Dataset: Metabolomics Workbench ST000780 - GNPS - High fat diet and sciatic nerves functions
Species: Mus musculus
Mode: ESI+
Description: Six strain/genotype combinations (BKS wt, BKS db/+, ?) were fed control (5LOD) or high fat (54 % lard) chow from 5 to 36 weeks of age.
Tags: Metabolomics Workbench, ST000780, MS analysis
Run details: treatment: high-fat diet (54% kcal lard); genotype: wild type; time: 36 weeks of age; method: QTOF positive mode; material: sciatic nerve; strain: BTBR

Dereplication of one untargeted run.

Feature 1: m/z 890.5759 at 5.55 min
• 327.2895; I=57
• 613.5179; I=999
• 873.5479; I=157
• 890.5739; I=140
Likely formula C46H81O13P ([M+NH4]+, ion C46H85NO13P+). Likely class: Glycerophospholipids.
Assigned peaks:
- 327.2895 C20H39O3+
- 613.5179 C40H69O4+
- 873.5479 C46H82O13P+ (NH3 lost)
- 890.5739 precursor

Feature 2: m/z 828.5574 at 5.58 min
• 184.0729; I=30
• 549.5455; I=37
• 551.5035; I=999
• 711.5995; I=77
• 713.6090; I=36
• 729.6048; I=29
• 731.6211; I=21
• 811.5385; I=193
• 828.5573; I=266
Level 3: PI 32:0 | C41H79O13P | [M+NH4]+.
Assigned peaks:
- 551.5035 C35H67O4+
- 811.5385 C41H80O13P+ (NH3 lost)
- 828.5573 precursor

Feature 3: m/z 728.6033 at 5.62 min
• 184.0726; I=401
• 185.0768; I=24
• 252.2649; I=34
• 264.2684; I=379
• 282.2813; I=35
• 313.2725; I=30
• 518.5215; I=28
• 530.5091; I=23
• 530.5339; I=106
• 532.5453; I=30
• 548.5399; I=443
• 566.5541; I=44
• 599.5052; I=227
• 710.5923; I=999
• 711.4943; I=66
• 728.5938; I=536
HexCer 18:1;O2/18:0, C42H81NO8, [M+H]+; hexosylceramide by its class-specific fragments.
Assigned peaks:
- 264.2684 C18H34N+
- 548.5399 C36H70NO2+
- 566.5541 C36H72NO3+
- 599.5052 C39H67O4+
- 710.5923 C42H80NO7+ (H2O lost)

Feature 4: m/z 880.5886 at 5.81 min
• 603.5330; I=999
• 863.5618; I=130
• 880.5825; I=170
Likely formula C45H83O13P ([M+NH4]+, ion C45H87NO13P+). Likely class: Glycerophospholipids.
Assigned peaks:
- 603.5330 C39H71O4+
- 863.5618 C45H84O13P+ (NH3 lost)
- 880.5825 precursor

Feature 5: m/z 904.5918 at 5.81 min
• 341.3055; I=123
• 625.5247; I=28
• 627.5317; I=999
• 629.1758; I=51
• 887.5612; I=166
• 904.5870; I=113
Fragments are those of a phosphatidylinositol. Mass fits PI 38:4, C47H83O13P, as [M+NH4]+. Only the total of carbons and double bonds is known.
Assigned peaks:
- 341.3055 C21H41O3+
- 627.5317 C41H71O4+
- 887.5612 C47H84O13P+ (NH3 lost)
- 904.5870 precursor

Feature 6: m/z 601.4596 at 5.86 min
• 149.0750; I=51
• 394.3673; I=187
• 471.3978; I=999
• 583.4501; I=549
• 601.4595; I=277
Likely formula C33H64N2O5S ([M+H]+, ion C33H65N2O5S+). Likely class: Fatty Acyls.
Structure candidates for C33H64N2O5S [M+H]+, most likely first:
- CCCCCCCCCCCCCCCCCCCCCC(=O)SCCNC(=O)CCNC(=O)C(O)C(C)(C)CO (in silico) (0.19)
- none of these (0.81)
Assigned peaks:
- 149.0750 C5H13N2OS+
- 394.3673 C25H48NO2+
- 583.4501 C33H63N2O4S+ (H2O lost)
- 601.4595 precursor

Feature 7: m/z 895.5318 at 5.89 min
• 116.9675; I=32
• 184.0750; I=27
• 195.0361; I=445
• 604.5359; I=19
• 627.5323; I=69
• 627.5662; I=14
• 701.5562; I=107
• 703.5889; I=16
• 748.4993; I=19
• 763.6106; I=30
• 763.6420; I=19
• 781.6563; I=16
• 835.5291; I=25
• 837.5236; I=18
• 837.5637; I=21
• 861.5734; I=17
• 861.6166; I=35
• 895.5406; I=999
No confident match or formula.

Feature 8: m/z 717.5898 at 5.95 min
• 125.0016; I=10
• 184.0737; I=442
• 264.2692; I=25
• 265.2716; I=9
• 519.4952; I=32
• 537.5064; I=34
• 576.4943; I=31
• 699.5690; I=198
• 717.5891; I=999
Fragments are those of a sphingomyelin. Mass fits SM 35:1;O2, C40H81N2O6P, as [M+H]+. Only the total of carbons and double bonds is known.
Assigned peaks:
- 184.0737 C5H15NO4P+
- 264.2692 C18H34N+
- 519.4952 C38H63+
- 537.5064 C38H65O+
- 717.5891 precursor
